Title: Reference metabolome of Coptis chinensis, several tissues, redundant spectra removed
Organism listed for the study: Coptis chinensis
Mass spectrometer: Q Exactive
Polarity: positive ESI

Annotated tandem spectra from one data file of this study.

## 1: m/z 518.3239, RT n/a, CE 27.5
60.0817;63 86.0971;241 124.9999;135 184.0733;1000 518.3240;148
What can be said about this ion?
[M+H]+ of LPC 18:3, C26H48NO7P (rule-based lipid annotation).
Peak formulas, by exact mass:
518.3240 C26H49NO7P+ (precursor)
184.0733 C5H15NO4P+
124.9999 C2H6O4P+
86.0971 C5H12N+
60.0817 C3H10N+

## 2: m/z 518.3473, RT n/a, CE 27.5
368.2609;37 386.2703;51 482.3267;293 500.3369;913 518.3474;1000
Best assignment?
Ion formula C30H48NO6+; adduct and structure open. Estimated probability 0.98.
Peak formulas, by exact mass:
518.3474 C30H48NO6+ (precursor)
500.3369 C30H46NO5+ loss of H2O
482.3267 C30H44NO4+ loss of 2 H2O
386.2703 C24H36NO3+

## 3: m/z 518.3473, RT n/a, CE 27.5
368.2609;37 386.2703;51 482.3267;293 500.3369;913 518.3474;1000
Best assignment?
Ion formula C30H48NO6+; adduct and structure open. Estimated probability 0.98.
Peak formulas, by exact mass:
518.3474 C30H48NO6+ (precursor)
500.3369 C30H46NO5+ loss of H2O
482.3267 C30H44NO4+ loss of 2 H2O
386.2703 C24H36NO3+

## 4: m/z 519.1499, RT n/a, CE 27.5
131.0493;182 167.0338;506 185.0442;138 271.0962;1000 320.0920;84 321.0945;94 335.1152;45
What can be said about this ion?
C25H27O12+; most likely C25H26O12 as [M+H]+. No structure assigned. Likely class: Flavonoids. Estimated probability 0.98.
Peak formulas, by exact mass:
271.0962 C16H15O4+
185.0442 C8H9O5+
167.0338 C8H7O4+
131.0493 C9H7O+
Structure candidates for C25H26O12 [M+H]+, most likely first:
COc1cc(OC2OC(COC(=O)CC(=O)O)C(O)C(O)C2O)cc2c1C(=O)CC(c1ccccc1)O2 (in silico), p=0.15
other, p=0.85

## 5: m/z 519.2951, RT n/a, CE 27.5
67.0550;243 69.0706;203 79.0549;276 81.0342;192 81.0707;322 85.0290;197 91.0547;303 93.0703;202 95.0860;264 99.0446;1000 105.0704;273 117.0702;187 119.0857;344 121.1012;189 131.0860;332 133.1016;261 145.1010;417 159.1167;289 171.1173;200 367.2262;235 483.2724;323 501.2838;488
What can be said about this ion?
Ion formula C29H43O8+; adduct and structure open. Estimated probability 0.99.
Peak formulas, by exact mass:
501.2838 C29H41O7+ loss of H2O
483.2724 C29H39O6+ loss of 2 H2O
367.2262 C24H31O3+
171.1173 C13H15+
159.1167 C12H15+
145.1010 C11H13+
133.1016 C10H13+
131.0860 C10H11+
121.1012 C9H13+
119.0857 C9H11+
117.0702 C9H9+
105.0704 C8H9+
99.0446 C5H7O2+
95.0860 C7H11+
93.0703 C7H9+
91.0547 C7H7+
85.0290 C4H5O2+
81.0707 C6H9+
81.0342 C5H5O+
79.0549 C6H7+
69.0706 C5H9+
67.0550 C5H7+

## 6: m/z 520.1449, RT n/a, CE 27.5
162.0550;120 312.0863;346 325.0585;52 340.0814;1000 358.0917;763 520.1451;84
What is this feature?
Ion formula C24H26NO12+; adduct and structure open. Estimated probability 1.00.
Peak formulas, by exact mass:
520.1451 C24H26NO12+ (precursor)
358.0917 C18H16NO7+
340.0814 C18H14NO6+
312.0863 C17H14NO5+
162.0550 C9H8NO2+

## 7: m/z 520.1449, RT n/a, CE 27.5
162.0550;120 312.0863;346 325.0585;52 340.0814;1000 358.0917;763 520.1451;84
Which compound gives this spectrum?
Ion formula C24H26NO12+; adduct and structure open. Estimated probability 1.00.
Peak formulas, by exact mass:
520.1451 C24H26NO12+ (precursor)
358.0917 C18H16NO7+
340.0814 C18H14NO6+
312.0863 C17H14NO5+
162.0550 C9H8NO2+

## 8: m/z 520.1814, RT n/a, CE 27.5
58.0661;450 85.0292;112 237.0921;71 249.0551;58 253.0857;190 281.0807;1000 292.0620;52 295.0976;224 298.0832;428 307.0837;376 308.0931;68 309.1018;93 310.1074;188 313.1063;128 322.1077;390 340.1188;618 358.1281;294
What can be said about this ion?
C25H30NO11+; most likely C25H29NO11 as [M+H]+. No structure assigned. Estimated probability 0.94.
Peak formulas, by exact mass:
358.1281 C19H20NO6+
340.1188 C19H18NO5+
322.1077 C19H16NO4+
313.1063 C18H17O5+
310.1074 C18H16NO4+
308.0931 C18H14NO4+
307.0837 C18H13NO4+•
298.0832 C17H14O5+•
295.0976 C18H15O4+
281.0807 C17H13O4+
253.0857 C16H13O3+
249.0551 C16H9O3+
237.0921 C16H13O2+
85.0292 C4H5O2+
58.0661 C3H8N+

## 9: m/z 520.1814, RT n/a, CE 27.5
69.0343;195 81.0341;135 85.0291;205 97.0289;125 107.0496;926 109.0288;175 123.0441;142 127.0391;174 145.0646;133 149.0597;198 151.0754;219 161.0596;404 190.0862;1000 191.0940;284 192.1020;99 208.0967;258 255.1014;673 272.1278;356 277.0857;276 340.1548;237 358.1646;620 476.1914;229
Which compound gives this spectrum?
C25H30NO11+; most likely C25H29NO11 as [M+H]+. No structure assigned. Estimated probability 0.93.
Peak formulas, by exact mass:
476.1914 C24H30NO9+ loss of CO2
358.1646 C20H24NO5+
340.1548 C20H22NO4+
277.0857 C18H13O3+
272.1278 C16H18NO3+
255.1014 C16H15O3+
208.0967 C11H14NO3+
192.1020 C11H14NO2+
191.0940 C11H13NO2+•
190.0862 C11H12NO2+
161.0596 C10H9O2+
151.0754 C9H11O2+
149.0597 C9H9O2+
145.0646 C10H9O+
127.0391 C6H7O3+
123.0441 C7H7O2+
109.0288 C6H5O2+
107.0496 C7H7O+
97.0289 C5H5O2+
85.0291 C4H5O2+
81.0341 C5H5O+
69.0343 C4H5O+
Structure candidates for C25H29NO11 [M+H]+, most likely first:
O=C(O)CC(=O)OCC1OC(Oc2ccc(CC3NCCc4cc(O)c(O)cc43)cc2)C(O)C(O)C1O (in silico), p=0.13
other, p=0.87

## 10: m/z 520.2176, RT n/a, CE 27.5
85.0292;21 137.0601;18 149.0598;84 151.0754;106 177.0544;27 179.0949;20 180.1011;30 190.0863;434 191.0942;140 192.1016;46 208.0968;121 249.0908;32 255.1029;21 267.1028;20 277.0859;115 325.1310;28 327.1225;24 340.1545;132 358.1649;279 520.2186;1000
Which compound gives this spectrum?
C26H34NO10+; most likely C26H33NO10 as [M+H]+. No structure assigned. Likely class: Organooxygen compounds. Estimated probability 0.98.
Peak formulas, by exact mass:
520.2186 C26H34NO10+ (precursor)
358.1649 C20H24NO5+
340.1545 C20H22NO4+
327.1225 C19H19O5+
277.0859 C18H13O3+
267.1028 C17H15O3+
249.0908 C17H13O2+
208.0968 C11H14NO3+
192.1016 C11H14NO2+
191.0942 C11H13NO2+•
190.0863 C11H12NO2+
180.1011 C10H14NO2+
177.0544 C10H9O3+
151.0754 C9H11O2+
149.0598 C9H9O2+
137.0601 C8H9O2+
85.0292 C4H5O2+

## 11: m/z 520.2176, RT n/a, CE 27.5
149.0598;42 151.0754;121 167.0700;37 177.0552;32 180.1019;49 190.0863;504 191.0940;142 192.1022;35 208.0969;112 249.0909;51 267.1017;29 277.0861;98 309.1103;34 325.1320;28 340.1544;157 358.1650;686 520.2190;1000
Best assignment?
C26H34NO10+; most likely C26H33NO10 as [M+H]+. No structure assigned. Likely class: Organooxygen compounds. Estimated probability 0.98.
Peak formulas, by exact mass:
520.2190 C26H34NO10+ (precursor)
358.1650 C20H24NO5+
340.1544 C20H22NO4+
277.0861 C18H13O3+
267.1017 C17H15O3+
249.0909 C17H13O2+
208.0969 C11H14NO3+
192.1022 C11H14NO2+
191.0940 C11H13NO2+•
190.0863 C11H12NO2+
180.1019 C10H14NO2+
177.0552 C10H9O3+
167.0700 C9H11O3+
151.0754 C9H11O2+
149.0598 C9H9O2+

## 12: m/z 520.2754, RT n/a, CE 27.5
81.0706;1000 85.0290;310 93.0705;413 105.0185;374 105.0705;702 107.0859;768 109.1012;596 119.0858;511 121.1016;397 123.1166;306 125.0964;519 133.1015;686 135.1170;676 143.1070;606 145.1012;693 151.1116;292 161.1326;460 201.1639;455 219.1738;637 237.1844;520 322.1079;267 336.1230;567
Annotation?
C24H42NO11+; most likely C24H38O11 as [M+NH4]+. No structure assigned. Estimated probability 0.93.
Peak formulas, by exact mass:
237.1844 C15H25O2+
219.1738 C15H23O+
201.1639 C15H21+
161.1326 C12H17+
151.1116 C10H15O+
145.1012 C11H13+
143.1070 C8H15O2+
135.1170 C10H15+
133.1015 C10H13+
125.0964 C8H13O+
123.1166 C9H15+
121.1016 C9H13+
119.0858 C9H11+
109.1012 C8H13+
107.0859 C8H11+
105.0705 C8H9+
105.0185 C3H5O4+
93.0705 C7H9+
85.0290 C4H5O2+
81.0706 C6H9+

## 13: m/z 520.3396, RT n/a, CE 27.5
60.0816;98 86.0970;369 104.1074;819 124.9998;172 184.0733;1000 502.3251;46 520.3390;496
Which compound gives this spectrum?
[M+H]+ of LPC 18:2, C26H50NO7P (rule-based lipid annotation).
Peak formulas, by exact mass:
520.3390 C26H51NO7P+ (precursor)
184.0733 C5H15NO4P+
124.9998 C2H6O4P+
104.1074 C5H14NO+
86.0970 C5H12N+
60.0816 C3H10N+

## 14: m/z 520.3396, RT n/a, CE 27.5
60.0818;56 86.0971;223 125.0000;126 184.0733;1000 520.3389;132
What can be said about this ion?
C26H51NO7P+; most likely C26H50NO7P as [M+H]+. No structure assigned. Likely class: Glycerophospholipids. Estimated probability 0.92.
Peak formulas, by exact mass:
520.3389 C26H51NO7P+ (precursor)
184.0733 C5H15NO4P+
125.0000 C2H6O4P+
86.0971 C5H12N+
60.0818 C3H10N+

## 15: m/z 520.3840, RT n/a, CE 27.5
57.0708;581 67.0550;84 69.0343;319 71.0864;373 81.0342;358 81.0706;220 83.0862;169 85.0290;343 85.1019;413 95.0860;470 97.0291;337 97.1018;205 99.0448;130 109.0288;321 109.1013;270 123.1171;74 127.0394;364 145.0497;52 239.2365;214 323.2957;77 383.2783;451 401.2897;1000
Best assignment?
C27H54NO8+; most likely C27H50O8 as [M+NH4]+. No structure assigned. Estimated probability 0.99.
Peak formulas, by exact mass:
401.2897 C22H41O6+
323.2957 C21H39O2+
239.2365 C16H31O+
145.0497 C6H9O4+
127.0394 C6H7O3+
123.1171 C9H15+
109.1013 C8H13+
109.0288 C6H5O2+
99.0448 C5H7O2+
97.1018 C7H13+
97.0291 C5H5O2+
95.0860 C7H11+
85.1019 C6H13+
85.0290 C4H5O2+
83.0862 C6H11+
81.0706 C6H9+
81.0342 C5H5O+
71.0864 C5H11+
69.0343 C4H5O+
67.0550 C5H7+
57.0708 C4H9+

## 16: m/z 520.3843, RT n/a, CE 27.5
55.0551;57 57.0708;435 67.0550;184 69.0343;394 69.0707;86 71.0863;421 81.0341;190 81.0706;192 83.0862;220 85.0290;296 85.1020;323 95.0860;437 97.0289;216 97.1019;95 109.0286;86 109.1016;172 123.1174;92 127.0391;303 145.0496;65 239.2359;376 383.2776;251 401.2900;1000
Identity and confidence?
C27H54NO8+; most likely C27H50O8 as [M+NH4]+. No structure assigned. Estimated probability 0.99.
Peak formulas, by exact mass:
401.2900 C22H41O6+
145.0496 C6H9O4+
127.0391 C6H7O3+
123.1174 C9H15+
109.1016 C8H13+
109.0286 C6H5O2+
97.1019 C7H13+
97.0289 C5H5O2+
95.0860 C7H11+
85.1020 C6H13+
85.0290 C4H5O2+
83.0862 C6H11+
81.0706 C6H9+
81.0341 C5H5O+
71.0863 C5H11+
69.0707 C5H9+
69.0343 C4H5O+
67.0550 C5H7+
57.0708 C4H9+
55.0551 C4H7+

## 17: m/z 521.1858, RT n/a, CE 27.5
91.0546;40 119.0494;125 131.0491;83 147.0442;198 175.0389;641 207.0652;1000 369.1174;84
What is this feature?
Ion formula C22H33O14+; adduct and structure open. Likely class: Fatty Acyls. Estimated probability 1.00.
Peak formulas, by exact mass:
369.1174 C17H21O9+
207.0652 C11H11O4+
175.0389 C10H7O3+
147.0442 C9H7O2+
131.0491 C9H7O+
119.0494 C8H7O+
91.0546 C7H7+

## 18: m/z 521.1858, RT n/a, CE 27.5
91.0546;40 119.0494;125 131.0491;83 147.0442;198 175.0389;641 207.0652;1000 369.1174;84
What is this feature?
Ion formula C22H33O14+; adduct and structure open. Likely class: Fatty Acyls. Estimated probability 1.00.
Peak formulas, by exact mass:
369.1174 C17H21O9+
207.0652 C11H11O4+
175.0389 C10H7O3+
147.0442 C9H7O2+
131.0491 C9H7O+
119.0494 C8H7O+
91.0546 C7H7+

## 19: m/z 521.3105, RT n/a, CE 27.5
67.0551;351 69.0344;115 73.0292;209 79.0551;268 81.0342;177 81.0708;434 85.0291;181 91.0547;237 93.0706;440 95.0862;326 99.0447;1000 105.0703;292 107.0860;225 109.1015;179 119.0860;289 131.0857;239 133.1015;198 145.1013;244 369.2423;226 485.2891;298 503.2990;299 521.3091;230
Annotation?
Ion formula C29H45O8+; adduct and structure open. Estimated probability 0.98.
Peak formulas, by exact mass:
521.3091 C29H45O8+ (precursor)
503.2990 C29H43O7+ loss of H2O
485.2891 C29H41O6+ loss of 2 H2O
369.2423 C24H33O3+
145.1013 C11H13+
133.1015 C10H13+
131.0857 C10H11+
119.0860 C9H11+
109.1015 C8H13+
107.0860 C8H11+
105.0703 C8H9+
99.0447 C5H7O2+
95.0862 C7H11+
93.0706 C7H9+
91.0547 C7H7+
85.0291 C4H5O2+
81.0708 C6H9+
81.0342 C5H5O+
79.0551 C6H7+
73.0292 C3H5O2+
69.0344 C4H5O+
67.0551 C5H7+

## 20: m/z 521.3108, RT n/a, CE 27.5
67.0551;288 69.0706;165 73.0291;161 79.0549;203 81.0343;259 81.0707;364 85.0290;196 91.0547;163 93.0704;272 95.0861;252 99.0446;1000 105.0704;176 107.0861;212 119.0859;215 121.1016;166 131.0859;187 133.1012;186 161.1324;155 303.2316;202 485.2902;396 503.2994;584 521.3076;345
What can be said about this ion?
Ion formula C29H45O8+; adduct and structure open. Estimated probability 0.98.
Peak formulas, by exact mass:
521.3076 C29H45O8+ (precursor)
503.2994 C29H43O7+ loss of H2O
485.2902 C29H41O6+ loss of 2 H2O
303.2316 C20H31O2+
161.1324 C12H17+
133.1012 C10H13+
131.0859 C10H11+
121.1016 C9H13+
119.0859 C9H11+
107.0861 C8H11+
105.0704 C8H9+
99.0446 C5H7O2+
95.0861 C7H11+
93.0704 C7H9+
91.0547 C7H7+
85.0290 C4H5O2+
81.0707 C6H9+
81.0343 C5H5O+
79.0549 C6H7+
73.0291 C3H5O2+
69.0706 C5H9+
67.0551 C5H7+

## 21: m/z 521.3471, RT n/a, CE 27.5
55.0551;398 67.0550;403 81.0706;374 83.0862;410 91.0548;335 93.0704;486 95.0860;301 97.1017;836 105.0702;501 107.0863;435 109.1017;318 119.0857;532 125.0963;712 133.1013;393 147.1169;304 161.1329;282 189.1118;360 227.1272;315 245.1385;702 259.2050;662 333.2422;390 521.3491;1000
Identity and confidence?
Ion formula C30H49O7+; adduct and structure open. Likely class: Fatty Acyls. Estimated probability 0.98.
Peak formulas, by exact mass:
521.3491 C30H49O7+ (precursor)
333.2422 C21H33O3+
259.2050 C18H27O+
245.1385 C12H21O5+
227.1272 C12H19O4+
189.1118 C9H17O4+
161.1329 C12H17+
147.1169 C11H15+
133.1013 C10H13+
125.0963 C8H13O+
119.0857 C9H11+
109.1017 C8H13+
107.0863 C8H11+
105.0702 C8H9+
97.1017 C7H13+
95.0860 C7H11+
93.0704 C7H9+
91.0548 C7H7+
83.0862 C6H11+
81.0706 C6H9+
67.0550 C5H7+
55.0551 C4H7+

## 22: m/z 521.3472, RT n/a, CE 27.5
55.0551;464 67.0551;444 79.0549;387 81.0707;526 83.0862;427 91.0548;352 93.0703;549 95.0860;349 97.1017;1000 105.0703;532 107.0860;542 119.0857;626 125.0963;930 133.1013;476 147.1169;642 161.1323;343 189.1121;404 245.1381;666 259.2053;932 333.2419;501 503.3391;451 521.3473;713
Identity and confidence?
Ion formula C30H49O7+; adduct and structure open. Likely class: Fatty Acyls. Estimated probability 0.98.
Peak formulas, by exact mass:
521.3473 C30H49O7+ (precursor)
503.3391 C30H47O6+ loss of H2O
333.2419 C21H33O3+
259.2053 C18H27O+
245.1381 C12H21O5+
189.1121 C9H17O4+
161.1323 C12H17+
147.1169 C11H15+
133.1013 C10H13+
125.0963 C8H13O+
119.0857 C9H11+
107.0860 C8H11+
105.0703 C8H9+
97.1017 C7H13+
95.0860 C7H11+
93.0703 C7H9+
91.0548 C7H7+
83.0862 C6H11+
81.0707 C6H9+
79.0549 C6H7+
67.0551 C5H7+
55.0551 C4H7+

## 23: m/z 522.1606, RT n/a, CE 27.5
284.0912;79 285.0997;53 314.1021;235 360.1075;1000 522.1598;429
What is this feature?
Best ion formula, uncertain: C24H28NO12+. Estimated probability 0.75.
Peak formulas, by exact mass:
522.1598 C24H28NO12+ (precursor)
360.1075 C18H18NO7+
314.1021 C17H16NO5+
284.0912 C16H14NO4+

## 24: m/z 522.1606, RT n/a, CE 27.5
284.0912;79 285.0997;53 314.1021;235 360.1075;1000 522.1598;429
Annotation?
Best ion formula, uncertain: C24H28NO12+. Estimated probability 0.75.
Peak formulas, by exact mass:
522.1598 C24H28NO12+ (precursor)
360.1075 C18H18NO7+
314.1021 C17H16NO5+
284.0912 C16H14NO4+

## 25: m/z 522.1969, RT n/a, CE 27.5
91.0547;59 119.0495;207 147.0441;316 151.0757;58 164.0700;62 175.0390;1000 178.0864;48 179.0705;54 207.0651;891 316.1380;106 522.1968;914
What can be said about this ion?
C25H32NO11+; most likely C25H31NO11 as [M+H]+. No structure assigned. Estimated probability 0.94.
Peak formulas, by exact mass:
522.1968 C25H32NO11+ (precursor)
316.1380 C14H22NO7+
207.0651 C11H11O4+
179.0705 C10H11O3+
178.0864 C10H12NO2+
175.0390 C10H7O3+
164.0700 C9H10NO2+
151.0757 C9H11O2+
147.0441 C9H7O2+
119.0495 C8H7O+
91.0547 C7H7+
